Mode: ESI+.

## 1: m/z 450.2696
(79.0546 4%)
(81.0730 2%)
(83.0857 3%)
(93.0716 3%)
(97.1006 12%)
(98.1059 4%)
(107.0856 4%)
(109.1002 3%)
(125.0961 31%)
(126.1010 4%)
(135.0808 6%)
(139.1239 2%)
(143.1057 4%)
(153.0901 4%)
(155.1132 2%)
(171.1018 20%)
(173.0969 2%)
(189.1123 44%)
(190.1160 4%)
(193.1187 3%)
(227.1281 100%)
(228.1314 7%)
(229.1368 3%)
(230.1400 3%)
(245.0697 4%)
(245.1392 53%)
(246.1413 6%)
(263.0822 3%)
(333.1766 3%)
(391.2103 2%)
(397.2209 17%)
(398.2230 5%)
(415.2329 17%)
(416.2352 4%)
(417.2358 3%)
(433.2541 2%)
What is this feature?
Tentative composition C21H40NO9+. Elutes at 4.3 min.
Annotated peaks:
- 415.2329 C21H35O8+ loss of H2O + NH3
- 397.2209 C21H33O7+ loss of 2 H2O + NH3
- 245.1392 C12H21O5+
- 227.1281 C12H19O4+
- 189.1123 C9H17O4+
- 171.1018 C9H15O3+
- 143.1057 C8H15O2+
- 135.0808 C9H11O+
- 125.0961 C8H13O+
- 97.1006 C7H13+

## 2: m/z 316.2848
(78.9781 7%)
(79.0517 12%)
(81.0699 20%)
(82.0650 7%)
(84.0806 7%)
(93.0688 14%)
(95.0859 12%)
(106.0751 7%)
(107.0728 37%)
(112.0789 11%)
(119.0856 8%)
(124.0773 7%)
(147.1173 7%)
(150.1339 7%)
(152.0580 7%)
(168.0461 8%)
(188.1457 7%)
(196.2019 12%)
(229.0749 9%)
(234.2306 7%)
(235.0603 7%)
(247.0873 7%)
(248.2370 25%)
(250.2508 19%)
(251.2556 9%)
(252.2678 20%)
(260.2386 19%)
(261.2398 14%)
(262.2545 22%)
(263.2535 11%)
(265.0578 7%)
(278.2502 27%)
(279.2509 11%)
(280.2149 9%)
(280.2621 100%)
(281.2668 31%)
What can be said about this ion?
Ion formula C18H38NO3+; adduct and structure open. Estimated probability 0.95. Elutes at 4.9 min.
Annotated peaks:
- 280.2621 C18H34NO+ loss of 2 H2O
- 262.2545 C18H32N+ loss of 3 H2O
- 252.2678 C17H34N+ loss of CH2O2 + H2O
- 248.2370 C17H30N+ loss of CH8O3
- 147.1173 C11H15+ loss of C7H23NO3
- 119.0856 C9H11+ loss of C9H27NO3
- 107.0728 C7H9N+•
- 95.0859 C7H11+
- 84.0806 C5H10N+
- 82.0650 C5H8N+
- 81.0699 C6H9+

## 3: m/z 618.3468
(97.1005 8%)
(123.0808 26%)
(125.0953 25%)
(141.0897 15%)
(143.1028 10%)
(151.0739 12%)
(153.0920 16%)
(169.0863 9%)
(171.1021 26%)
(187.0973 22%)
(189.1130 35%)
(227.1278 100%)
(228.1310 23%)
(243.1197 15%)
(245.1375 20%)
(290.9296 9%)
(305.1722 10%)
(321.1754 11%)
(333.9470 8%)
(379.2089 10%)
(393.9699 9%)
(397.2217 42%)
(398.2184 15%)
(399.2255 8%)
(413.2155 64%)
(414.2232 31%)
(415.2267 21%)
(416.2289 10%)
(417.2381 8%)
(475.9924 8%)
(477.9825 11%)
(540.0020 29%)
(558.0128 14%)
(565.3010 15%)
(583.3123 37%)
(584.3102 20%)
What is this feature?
C30H52NO12+; most likely C30H48O12 as [M+NH4]+. No structure assigned. Estimated probability 0.91. Elutes at 5.1 min.
Annotated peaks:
- 584.3102 C29H46NO11+ loss of CH6O
- 583.3123 C30H47O11+ loss of H2O + NH3
- 565.3010 C30H45O10+ loss of 2 H2O + NH3
- 414.2232 C21H34O8+•
- 413.2155 C21H33O8+
- 398.2184 C20H32NO7+
- 397.2217 C21H33O7+
- 245.1375 C12H21O5+
- 227.1278 C12H19O4+
- 189.1130 C9H17O4+
- 187.0973 C9H15O4+
- 171.1021 C9H15O3+
- 169.0863 C9H13O3+
- 153.0920 C9H13O2+
- 125.0953 C8H13O+
- 123.0808 C8H11O+
- 97.1005 C7H13+

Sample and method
Organism or sample type: Homo sapiens
Instrument: maXis
Study design: Skin swab metabolomics from transplant recipients on immunosuppressant therapy. Swabs were taken from face, hand and axilla at two visits (clinic ). The design supports comparing body sites within the same subjects.
Run details: method: reverse phase C18, ESI positive, maXis Impact HD; extract: methanol 100%; side: Left; material: face skin swab; treatment: immunosuppressant therapy after organ transplant; clinical group: transplant recipients, chronic illness; time: clinic visit
Title: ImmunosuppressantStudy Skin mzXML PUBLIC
